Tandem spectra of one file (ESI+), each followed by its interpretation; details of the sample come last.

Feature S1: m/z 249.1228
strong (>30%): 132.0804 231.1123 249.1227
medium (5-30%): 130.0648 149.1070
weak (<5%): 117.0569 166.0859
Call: Likely formula C13H16N2O3 ([M+H]+, ion C13H17N2O3+). Confidence 0.99. tR 29 s.
Possible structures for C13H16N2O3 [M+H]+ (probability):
18% 4-oxo-4-(2-pyridin-3-ylpyrrolidin-1-yl)butanoic acid, O=C(O)CCC(=O)N1CCCC1c1cccnc1 (in silico)
82% not listed
Peak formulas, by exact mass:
130.0648 = C9H8N+
132.0804 = C9H10N+
149.1070 = C9H13N2+
231.1123 = C13H15N2O2+ (loss of H2O)
249.1227 = C13H17N2O3+ (precursor)

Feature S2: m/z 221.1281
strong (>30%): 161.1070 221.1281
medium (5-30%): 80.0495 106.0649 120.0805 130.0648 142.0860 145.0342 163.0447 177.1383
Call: Likely formula C12H16N2O2 ([M+H]+, ion C12H17N2O2+). Confidence 0.98. tR 28 s.
Possible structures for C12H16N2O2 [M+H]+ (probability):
18% CN1C(CC(=O)O)CCC1c1cccnc1 (in silico)
82% not listed
Peak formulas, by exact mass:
80.0495 = C5H6N+
106.0649 = C7H8N+
120.0805 = C8H10N+
130.0648 = C9H8N+ (loss of C3H9NO2)
142.0860 = C7H12NO2+ (loss of C5H5N)
161.1070 = C10H13N2+ (loss of C2H4O2)
177.1383 = C11H17N2+ (loss of CO2)
221.1281 = C12H17N2O2+ (precursor)

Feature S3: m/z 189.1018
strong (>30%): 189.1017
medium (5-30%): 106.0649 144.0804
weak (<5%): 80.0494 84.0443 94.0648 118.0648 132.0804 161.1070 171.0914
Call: Ion formula C11H13N2O+; adduct and structure open. Confidence 1.00. tR 30 s.
Possible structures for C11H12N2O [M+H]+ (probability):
20% N'-Formylanatabine, O=CN1CC=CCC1c1cccnc1
80% not listed
Peak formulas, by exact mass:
80.0494 = C5H6N+
84.0443 = C4H6NO+
94.0648 = C6H8N+ (loss of C5H5NO)
106.0649 = C7H8N+ (loss of C4H5NO)
118.0648 = C8H8N+ (loss of C3H5NO)
132.0804 = C9H10N+ (loss of C2H3NO)
144.0804 = C10H10N+ (loss of CH3NO)
161.1070 = C10H13N2+ (loss of CO)
171.0914 = C11H11N2+ (loss of H2O)
189.1017 = C11H13N2O+ (precursor)

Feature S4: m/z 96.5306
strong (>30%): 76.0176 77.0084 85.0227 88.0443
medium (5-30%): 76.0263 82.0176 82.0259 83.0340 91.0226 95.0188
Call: No annotation. tR 24 s.

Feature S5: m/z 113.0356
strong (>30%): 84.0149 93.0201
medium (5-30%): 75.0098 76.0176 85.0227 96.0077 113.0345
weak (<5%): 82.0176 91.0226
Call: Unassigned. tR 23 s.

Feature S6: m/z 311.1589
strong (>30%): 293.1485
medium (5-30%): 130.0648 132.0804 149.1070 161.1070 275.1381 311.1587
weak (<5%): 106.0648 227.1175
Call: Tentative composition C15H23N2O5+. Confidence 0.61. tR 21 s.
Possible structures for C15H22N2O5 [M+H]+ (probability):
13% CN(C)c1ccc(C=NC2C(O)OC(CO)C(O)C2O)cc1
4% OC1COC(O)(CN2CCCC2c2cccnc2)C(O)C1O
83% not listed
Peak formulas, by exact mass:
130.0648 = C9H8N+
132.0804 = C9H10N+
149.1070 = C9H13N2+
161.1070 = C10H13N2+
275.1381 = C15H19N2O3+ (loss of 2 H2O)
293.1485 = C15H21N2O4+ (loss of H2O)
311.1587 = C15H23N2O5+ (precursor)

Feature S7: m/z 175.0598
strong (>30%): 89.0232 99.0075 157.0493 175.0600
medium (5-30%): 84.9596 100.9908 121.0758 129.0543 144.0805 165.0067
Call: Ion formula C7H11O5+; adduct and structure open. Confidence 0.99. tR 26 s.
Possible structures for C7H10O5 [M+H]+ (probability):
15% 2-hydroxy-4-oxo-4-prop-2-enoxybutanoic acid, C=CCOC(=O)CC(O)C(=O)O
4% 2-[(4S)-2,2-dimethyl-5-oxo-1,3-dioxolan-4-yl]acetic acid, CC1(C)OC(=O)C(CC(=O)O)O1
81% not listed
Peak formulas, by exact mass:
89.0232 = C3H5O3+ (loss of C4H6O2)
99.0075 = C4H3O3+ (loss of C3H8O2)
129.0543 = C6H9O3+ (loss of CH2O2)
157.0493 = C7H9O4+ (loss of H2O)
175.0600 = C7H11O5+ (precursor)

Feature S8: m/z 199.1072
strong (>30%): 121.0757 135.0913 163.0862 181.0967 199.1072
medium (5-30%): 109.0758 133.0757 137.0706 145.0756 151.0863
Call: Likely formula C9H14N2O3 ([M+H]+, ion C9H15N2O3+). Confidence 0.99. tR 29 s.
Possible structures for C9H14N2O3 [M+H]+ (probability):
26% 2-Methyl-3-(2',3',4'-trihydroxybutyl)pyrazine, Cc1nccnc1CC(O)C(O)CO
22% 4-(6-methylpyrazin-2-yl)butane-1,2,3-triol, Cc1cncc(CC(O)C(O)CO)n1
52% not listed
Peak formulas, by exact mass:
109.0758 = C6H9N2+ (loss of C3H6O3)
121.0757 = C7H9N2+ (loss of C2H6O3)
133.0757 = C8H9N2+ (loss of CH6O3)
135.0913 = C8H11N2+ (loss of CH2O2 + H2O)
137.0706 = C7H9N2O+ (loss of C2H6O2)
145.0756 = C9H9N2+ (loss of 3 H2O)
151.0863 = C8H11N2O+ (loss of CH4O2)
163.0862 = C9H11N2O+ (loss of 2 H2O)
181.0967 = C9H13N2O2+ (loss of H2O)
199.1072 = C9H15N2O3+ (precursor)

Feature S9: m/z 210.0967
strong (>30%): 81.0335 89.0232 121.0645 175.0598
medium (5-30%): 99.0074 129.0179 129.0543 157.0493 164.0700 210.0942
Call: Likely formula C7H12O6 ([M+NH4]+, ion C7H16NO6+). Confidence 0.98. tR 28 s.
Peak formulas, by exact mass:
81.0335 = C5H5O+
89.0232 = C3H5O3+
99.0074 = C4H3O3+
129.0179 = C5H5O4+ (loss of C2H11NO2)
129.0543 = C6H9O3+ (loss of CH7NO3)
157.0493 = C7H9O4+ (loss of 2 H2O + NH3)
175.0598 = C7H11O5+ (loss of H2O + NH3)

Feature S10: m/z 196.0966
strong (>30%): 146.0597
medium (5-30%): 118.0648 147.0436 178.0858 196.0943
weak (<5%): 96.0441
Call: Likely formula C10H13NO3 ([M+H]+, ion C10H14NO3+). Confidence 0.75. tR 31 s.
Peak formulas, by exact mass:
96.0441 = C5H6NO+
118.0648 = C8H8N+ (loss of C2H6O3)
146.0597 = C9H8NO+ (loss of CH6O2)
147.0436 = C9H7O2+ (loss of CH7NO)
178.0858 = C10H12NO2+ (loss of H2O)
196.0943 = C10H14NO3+ (precursor)

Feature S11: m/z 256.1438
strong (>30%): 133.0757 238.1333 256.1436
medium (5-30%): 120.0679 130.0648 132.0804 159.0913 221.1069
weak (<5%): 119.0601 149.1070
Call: Likely formula C15H17N3O ([M+H]+, ion C15H18N3O+). Confidence 0.99. tR 30 s.
Peak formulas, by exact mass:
119.0601 = C7H7N2+
120.0679 = C7H8N2+•
130.0648 = C9H8N+
132.0804 = C9H10N+
133.0757 = C8H9N2+
149.1070 = C9H13N2+
159.0913 = C10H11N2+ (loss of C5H7NO)
221.1069 = C15H13N2+ (loss of H2O + NH3)
238.1333 = C15H16N3+ (loss of H2O)
256.1436 = C15H18N3O+ (precursor)

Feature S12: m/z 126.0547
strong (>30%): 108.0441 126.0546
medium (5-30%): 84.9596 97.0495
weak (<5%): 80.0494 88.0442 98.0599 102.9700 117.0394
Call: Likely formula C6H7NO2 ([M+H]+, ion C6H8NO2+). Confidence 0.92. tR 25 s.
Possible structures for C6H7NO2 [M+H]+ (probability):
8% 4-aminobenzene-1,3-diol, Nc1ccc(O)cc1O
8% 4-Aminocatechol, Nc1ccc(O)c(O)c1
7% 3-aminobenzene-1,2-diol, Nc1cccc(O)c1O
5% 2-aminobenzene-1,3-diol, Nc1c(O)cccc1O
4% aminohydroquinone, Nc1cc(O)ccc1O
68% not listed
Peak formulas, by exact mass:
108.0441 = C6H6NO+ (loss of H2O)
126.0546 = C6H8NO2+ (precursor)

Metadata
MS platform: Q Exactive
Preparation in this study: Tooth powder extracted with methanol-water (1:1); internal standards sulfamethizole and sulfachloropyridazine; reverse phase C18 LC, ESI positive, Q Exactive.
Material: tobacco stain extract
Method: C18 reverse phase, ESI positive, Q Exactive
Extract: methanol-water (1:1)
Run type: standard
Study: phase2 1000 teeth
Keywords: Teeth, Stains
MassIVE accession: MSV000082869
